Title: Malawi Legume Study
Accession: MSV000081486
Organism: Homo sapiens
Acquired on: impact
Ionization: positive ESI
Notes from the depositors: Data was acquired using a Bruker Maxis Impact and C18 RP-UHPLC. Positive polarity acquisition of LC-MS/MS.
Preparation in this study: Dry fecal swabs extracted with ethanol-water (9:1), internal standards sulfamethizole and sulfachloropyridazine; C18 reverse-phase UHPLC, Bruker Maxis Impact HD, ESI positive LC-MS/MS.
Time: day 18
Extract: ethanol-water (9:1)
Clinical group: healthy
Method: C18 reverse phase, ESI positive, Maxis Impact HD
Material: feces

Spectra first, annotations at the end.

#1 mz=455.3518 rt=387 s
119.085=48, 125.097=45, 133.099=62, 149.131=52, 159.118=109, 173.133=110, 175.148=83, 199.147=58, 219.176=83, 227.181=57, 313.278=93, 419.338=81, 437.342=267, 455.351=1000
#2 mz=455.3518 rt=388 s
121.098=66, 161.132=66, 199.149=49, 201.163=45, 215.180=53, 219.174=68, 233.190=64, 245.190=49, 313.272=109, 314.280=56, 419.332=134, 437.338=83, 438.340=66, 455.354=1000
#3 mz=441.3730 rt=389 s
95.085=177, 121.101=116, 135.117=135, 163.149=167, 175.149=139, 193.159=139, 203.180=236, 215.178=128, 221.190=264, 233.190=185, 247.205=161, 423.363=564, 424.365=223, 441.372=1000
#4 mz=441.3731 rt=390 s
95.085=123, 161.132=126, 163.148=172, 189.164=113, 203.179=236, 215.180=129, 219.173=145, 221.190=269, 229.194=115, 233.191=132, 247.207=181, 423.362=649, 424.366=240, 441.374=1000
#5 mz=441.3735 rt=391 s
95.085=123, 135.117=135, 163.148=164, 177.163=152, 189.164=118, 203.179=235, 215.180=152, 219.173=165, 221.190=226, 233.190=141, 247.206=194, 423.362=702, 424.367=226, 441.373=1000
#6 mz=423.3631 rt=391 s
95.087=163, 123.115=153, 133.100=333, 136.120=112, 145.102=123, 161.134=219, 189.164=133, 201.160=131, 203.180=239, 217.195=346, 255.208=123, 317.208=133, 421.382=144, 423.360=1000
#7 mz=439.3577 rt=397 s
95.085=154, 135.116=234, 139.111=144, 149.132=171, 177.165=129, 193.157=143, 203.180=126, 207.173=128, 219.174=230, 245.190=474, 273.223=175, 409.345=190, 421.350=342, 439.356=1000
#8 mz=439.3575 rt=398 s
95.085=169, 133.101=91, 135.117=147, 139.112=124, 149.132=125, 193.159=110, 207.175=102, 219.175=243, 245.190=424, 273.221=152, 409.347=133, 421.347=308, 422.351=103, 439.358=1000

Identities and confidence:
1 (455.3518): Composition C30H47O3+; not identified further.
Fragment ions: m/z 455.351 C30H47O3+ (precursor); m/z 437.342 C30H45O2+ (loss of H2O); m/z 219.176 C15H23O+; m/z 199.147 C15H19+; m/z 175.148 C13H19+; m/z 173.133 C13H17+; m/z 149.131 C11H17+; m/z 125.097 C8H13O+; m/z 119.085 C9H11+
2 (455.3518): Composition C30H47O3+; not identified further.
Fragment ions: m/z 455.354 C30H47O3+ (precursor); m/z 437.338 C30H45O2+ (loss of H2O); m/z 419.332 C30H43O+ (loss of 2 H2O); m/z 313.272 C19H37O3+ (loss of C11H10); m/z 245.190 C17H25O+; m/z 233.190 C16H25O+; m/z 219.174 C15H23O+; m/z 215.180 C16H23+; m/z 201.163 C15H21+; m/z 199.149 C15H19+; m/z 161.132 C12H17+
3 (441.3730): C30H48O2, [M+H]+: Soyaspongenol C or an isomer (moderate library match). C12(C)CCC3C(C)(CO)C(O)CCC3(C)C1CC=C1C3CC(C)(C)C=CC3(C)CCC12C.
Fragment ions: m/z 441.372 C30H49O2+ (precursor); m/z 423.363 C30H47O+ (loss of H2O); m/z 247.205 C17H27O+ (loss of C13H22O); m/z 233.190 C16H25O+; m/z 221.190 C15H25O+; m/z 215.178 C16H23+; m/z 203.180 C15H23+; m/z 175.149 C13H19+; m/z 163.149 C12H19+; m/z 135.117 C10H15+; m/z 121.101 C9H13+; m/z 95.085 C7H11+
4 (441.3731): Formula C30H48O2, ion [M+H]+. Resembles Soyaspongenol C (CC1(C)C=CC2(C)CCC3(C)C(=CCC4C5(C)CCC(O)C(C)(CO)C5CCC43C)C2C1) but not peak for peak; possibly an isomer. Belongs to Lipids and lipid-like molecules / Prenol lipids.
Fragment ions: m/z 441.374 C30H49O2+ (precursor); m/z 423.362 C30H47O+ (loss of H2O); m/z 247.207 C17H27O+ (loss of C13H22O); m/z 233.191 C16H25O+; m/z 229.194 C17H25+; m/z 221.190 C15H25O+; m/z 219.173 C15H23O+; m/z 215.180 C16H23+; m/z 203.179 C15H23+; m/z 189.164 C14H21+; m/z 163.148 C12H19+; m/z 161.132 C12H17+; m/z 95.085 C7H11+
5 (441.3735): [M+H]+ of C30H48O2. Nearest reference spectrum Soyaspongenol C, CC1(C)C=CC2(C)CCC3(C)C(=CCC4C5(C)CCC(O)C(C)(CO)C5CCC43C)C2C1; the fit is partial, so an isomer is as likely. Compound class: Lipids and lipid-like molecules / Prenol lipids.
Fragment ions: m/z 441.373 C30H49O2+ (precursor); m/z 423.362 C30H47O+ (loss of H2O); m/z 247.206 C17H27O+ (loss of C13H22O); m/z 233.190 C16H25O+; m/z 221.190 C15H25O+; m/z 219.173 C15H23O+; m/z 215.180 C16H23+; m/z 203.179 C15H23+; m/z 189.164 C14H21+; m/z 177.163 C13H21+; m/z 163.148 C12H19+; m/z 135.117 C10H15+; m/z 95.085 C7H11+
6 (423.3631): Composition C30H47O+; not identified further.
Fragment ions: m/z 423.360 C30H47O+ (precursor); m/z 217.195 C16H25+; m/z 203.180 C15H23+; m/z 189.164 C14H21+; m/z 145.102 C11H13+; m/z 133.100 C10H13+; m/z 123.115 C9H15+
7 (439.3577): Composition C30H47O2+; not identified further.
Fragment ions: m/z 439.356 C30H47O2+ (precursor); m/z 409.345 C29H45O+ (loss of CH2O); m/z 273.223 C19H29O+ (loss of C11H18O); m/z 245.190 C17H25O+ (loss of C13H22O); m/z 219.174 C15H23O+; m/z 207.173 C14H23O+; m/z 203.180 C15H23+; m/z 193.157 C13H21O+; m/z 177.165 C13H21+; m/z 149.132 C11H17+; m/z 139.111 C9H15O+; m/z 135.116 C10H15+; m/z 95.085 C7H11+
8 (439.3575): Composition C30H47O2+; not identified further.
Fragment ions: m/z 439.358 C30H47O2+ (precursor); m/z 421.347 C30H45O+ (loss of H2O); m/z 409.347 C29H45O+ (loss of CH2O); m/z 273.221 C19H29O+ (loss of C11H18O); m/z 245.190 C17H25O+ (loss of C13H22O); m/z 219.175 C15H23O+; m/z 207.175 C14H23O+; m/z 193.159 C13H21O+; m/z 149.132 C11H17+; m/z 139.112 C9H15O+; m/z 135.117 C10H15+; m/z 133.101 C10H13+; m/z 95.085 C7H11+
